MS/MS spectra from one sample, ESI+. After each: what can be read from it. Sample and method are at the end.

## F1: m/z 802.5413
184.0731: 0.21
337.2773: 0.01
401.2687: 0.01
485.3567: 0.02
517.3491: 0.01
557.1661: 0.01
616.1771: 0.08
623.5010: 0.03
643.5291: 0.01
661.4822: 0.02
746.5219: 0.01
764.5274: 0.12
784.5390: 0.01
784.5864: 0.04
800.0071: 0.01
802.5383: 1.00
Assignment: Lipid: PC 38:8 (C46H76NO8P, [M+H]+). Only the total of carbons and double bonds is known. Retention time: 304 s.
Fragment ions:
- 184.0731 C5H15NO4P+
- 401.2687 C25H37O4+
- 802.5383 precursor

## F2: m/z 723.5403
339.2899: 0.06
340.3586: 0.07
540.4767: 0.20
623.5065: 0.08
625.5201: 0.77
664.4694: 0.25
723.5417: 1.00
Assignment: Likely formula C39H77N2O6P ([M+Na]+, ion C39H77N2NaO6P+). Class: Sphingolipids. Retention time: 322 s.
Fragment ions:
- 340.3586 C22H46NO+
- 664.4694 C36H68NNaO6P+ loss of C3H9N
- 723.5417 precursor

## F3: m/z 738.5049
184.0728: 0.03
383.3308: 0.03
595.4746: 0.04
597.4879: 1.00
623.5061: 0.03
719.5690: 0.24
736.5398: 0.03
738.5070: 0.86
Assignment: Level 3: PE 36:5 | C41H72NO8P | [M+H]+. Retention time: 339 s.
Fragment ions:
- 597.4879 C39H65O4+ loss of C2H8NO4P
- 738.5070 precursor

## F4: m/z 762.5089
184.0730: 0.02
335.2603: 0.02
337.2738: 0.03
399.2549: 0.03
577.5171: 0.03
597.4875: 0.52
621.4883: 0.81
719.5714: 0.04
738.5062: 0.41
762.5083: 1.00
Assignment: Level 3: PE 38:7 | C43H72NO8P | [M+H]+. Retention time: 339 s.
Fragment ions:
- 621.4883 C41H65O4+ loss of C2H8NO4P
- 762.5083 precursor

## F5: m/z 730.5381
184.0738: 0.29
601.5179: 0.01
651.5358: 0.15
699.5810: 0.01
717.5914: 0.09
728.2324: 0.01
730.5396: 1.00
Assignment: Lipid: PC 32:2 (C40H76NO8P, [M+H]+). Retention time: 346 s.
Fragment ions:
- 184.0738 C5H15NO4P+
- 730.5396 precursor

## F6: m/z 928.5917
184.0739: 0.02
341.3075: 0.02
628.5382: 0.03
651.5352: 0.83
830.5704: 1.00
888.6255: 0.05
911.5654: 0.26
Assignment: The ion is C49H87NO13P+. Class: Glycerophospholipids. Retention time: 347 s.
Fragment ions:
- 830.5704 C48H81NO8P+ loss of CH6O5
- 911.5654 C49H84O13P+ loss of NH3

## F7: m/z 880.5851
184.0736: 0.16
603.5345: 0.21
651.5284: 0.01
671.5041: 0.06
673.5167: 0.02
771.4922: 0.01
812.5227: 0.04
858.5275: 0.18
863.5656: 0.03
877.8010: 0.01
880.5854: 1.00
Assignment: [M+H]+ of PC 44:11, C52H82NO8P (rule-based lipid annotation). Retention time: 350 s.
Fragment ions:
- 184.0736 C5H15NO4P+
- 603.5345 C39H71O4+
- 771.4922 C45H72O8P+ loss of C7H11N
- 812.5227 C47H75NO8P+ loss of C5H8
- 880.5854 precursor

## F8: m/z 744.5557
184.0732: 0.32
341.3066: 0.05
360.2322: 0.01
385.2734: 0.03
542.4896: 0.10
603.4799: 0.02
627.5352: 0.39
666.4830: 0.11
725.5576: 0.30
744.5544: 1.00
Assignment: The ion is C41H79NO8P+. Class: Glycerophospholipids. Retention time: 351 s.
Fragment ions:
- 184.0732 C5H15NO4P+
- 341.3066 C21H41O3+
- 666.4830 C38H69NO6P+ loss of C3H10O2
- 744.5544 precursor

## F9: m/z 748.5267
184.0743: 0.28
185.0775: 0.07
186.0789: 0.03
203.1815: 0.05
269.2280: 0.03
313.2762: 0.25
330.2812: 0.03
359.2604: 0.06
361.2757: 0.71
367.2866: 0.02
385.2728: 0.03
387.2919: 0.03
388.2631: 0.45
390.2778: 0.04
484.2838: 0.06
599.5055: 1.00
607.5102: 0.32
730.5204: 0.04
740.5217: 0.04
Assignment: The ion is C43H75NO7P+. Class: Glycerophospholipids. Retention time: 382 s.
Fragment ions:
- 184.0743 C5H15NO4P+
- 313.2762 C22H35N+•
- 484.2838 C25H43NO6P+
- 599.5055 C39H67O4+ loss of C4H8NO3P
- 607.5102 C41H67O3+ loss of C2H8NO4P

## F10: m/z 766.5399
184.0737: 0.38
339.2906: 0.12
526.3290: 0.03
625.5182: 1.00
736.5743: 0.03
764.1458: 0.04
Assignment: The ion is C43H77NO8P+. Class: Glycerophospholipids. Retention time: 389 s.
Fragment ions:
- 184.0737 C5H15NO4P+
- 339.2906 C21H39O3+
- 625.5182 C41H69O4+ loss of C2H8NO4P

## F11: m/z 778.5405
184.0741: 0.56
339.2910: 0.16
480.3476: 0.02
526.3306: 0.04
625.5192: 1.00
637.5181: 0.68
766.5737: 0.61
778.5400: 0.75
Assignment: The ion is C44H77NO8P+. Class: Glycerophospholipids. Retention time: 389 s.
Fragment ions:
- 184.0741 C5H15NO4P+
- 339.2910 C21H39O3+
- 637.5181 C42H69O4+ loss of C2H8NO4P
- 778.5400 precursor

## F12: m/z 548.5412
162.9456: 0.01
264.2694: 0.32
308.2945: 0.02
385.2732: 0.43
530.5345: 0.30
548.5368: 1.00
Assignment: ceramide; Cer 18:1;O2/18:0; C36H71NO3; [M+H-H2O]+. Retention time: 391 s.
Fragment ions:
- 264.2694 C18H34N+
- 308.2945 C20H38NO+
- 548.5368 precursor

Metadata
Organism: Rattus norvegicus
Study design: Rats received bilateral rotator cuff tears of the supraspinatus muscle. Muscle lipidomes were profiled at 0, 10, 30 and 60 days after surgery to follow changes over time.
Preparation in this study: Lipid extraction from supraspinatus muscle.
Health: rotator cuff tear
Material: supraspinatus muscle
Time: 0 days after surgery
Setting: right shoulder
Dataset: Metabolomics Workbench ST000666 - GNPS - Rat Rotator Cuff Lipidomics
